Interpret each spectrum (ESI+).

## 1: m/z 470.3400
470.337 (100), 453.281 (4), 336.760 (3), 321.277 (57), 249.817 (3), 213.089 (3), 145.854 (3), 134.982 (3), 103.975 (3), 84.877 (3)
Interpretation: No confident match or formula. Retention 7.4 min.

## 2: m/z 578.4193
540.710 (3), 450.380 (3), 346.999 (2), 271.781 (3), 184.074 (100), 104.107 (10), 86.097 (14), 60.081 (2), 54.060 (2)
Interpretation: LPC 22:1, C30H60NO7P, [M+H]+; lysophosphatidylcholine by its class-specific fragments. Retention 7.4 min.
Peaks:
m/z 86.097 C5H12N+
m/z 104.107 C5H14NO+
m/z 184.074 C5H15NO4P+

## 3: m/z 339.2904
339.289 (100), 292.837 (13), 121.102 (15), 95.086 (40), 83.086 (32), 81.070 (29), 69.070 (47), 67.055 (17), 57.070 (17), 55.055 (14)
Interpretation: The ion is C21H39O3+. Likely class: Glycerolipids. Estimated probability 1.00. Retention 7.4 min.
Peaks:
m/z 55.055 C4H7+
m/z 57.070 C4H9+
m/z 67.055 C5H7+
m/z 69.070 C5H9+
m/z 81.070 C6H9+
m/z 83.086 C6H11+
m/z 95.086 C7H11+
m/z 121.102 C9H13+
m/z 339.289 C21H39O3+ (precursor)

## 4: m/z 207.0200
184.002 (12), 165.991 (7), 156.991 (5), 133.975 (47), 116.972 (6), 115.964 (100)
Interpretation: Unassigned. Retention 7.6 min.

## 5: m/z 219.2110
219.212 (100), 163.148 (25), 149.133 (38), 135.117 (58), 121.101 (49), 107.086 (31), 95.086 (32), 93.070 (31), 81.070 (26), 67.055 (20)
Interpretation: The ion is C16H27+. Estimated probability 1.00. Retention 7.6 min.
Peaks:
m/z 67.055 C5H7+
m/z 81.070 C6H9+
m/z 93.070 C7H9+
m/z 95.086 C7H11+
m/z 107.086 C8H11+
m/z 121.101 C9H13+ (C7H14 lost)
m/z 135.117 C10H15+ (C6H12 lost)
m/z 149.133 C11H17+ (C5H10 lost)
m/z 163.148 C12H19+ (C4H8 lost)
m/z 219.212 C16H27+ (precursor)

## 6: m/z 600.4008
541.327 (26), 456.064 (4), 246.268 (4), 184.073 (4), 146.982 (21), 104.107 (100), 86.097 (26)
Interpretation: Likely formula C30H60NO7P ([M+Na]+, ion C30H60NNaO7P+). Likely class: Glycerophospholipids. Estimated probability 0.98. Retention 7.6 min.
Peaks:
m/z 86.097 C5H12N+
m/z 104.107 C5H14NO+
m/z 146.982 C2H5NaO4P+
m/z 541.327 C27H51NaO7P+ (C3H9N lost)

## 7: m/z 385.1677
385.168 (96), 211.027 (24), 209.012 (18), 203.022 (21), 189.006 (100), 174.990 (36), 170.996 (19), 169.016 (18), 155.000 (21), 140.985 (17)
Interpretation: Unknown. Retention 7.6 min.

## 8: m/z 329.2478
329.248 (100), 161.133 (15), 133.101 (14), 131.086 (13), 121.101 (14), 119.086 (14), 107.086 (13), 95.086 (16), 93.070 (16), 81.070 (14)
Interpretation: The ion is C22H33O2+. Likely class: Fatty Acyls. Estimated probability 1.00. Retention 7.6 min.
Peaks:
m/z 81.070 C6H9+
m/z 93.070 C7H9+
m/z 95.086 C7H11+
m/z 107.086 C8H11+
m/z 119.086 C9H11+
m/z 121.101 C9H13+
m/z 131.086 C10H11+
m/z 133.101 C10H13+
m/z 161.133 C12H17+
m/z 329.248 C22H33O2+ (precursor)

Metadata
Sample origin: Mus musculus
Acquired on: Q Exactive
Study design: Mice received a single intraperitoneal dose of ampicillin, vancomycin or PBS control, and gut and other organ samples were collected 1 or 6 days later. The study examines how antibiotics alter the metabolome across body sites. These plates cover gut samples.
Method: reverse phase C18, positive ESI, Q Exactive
Material: colon
Extract: methanol-water (1:1)
Title: ABX 3D Mouse Plates 1-16
Keywords: 3DMouse
Repository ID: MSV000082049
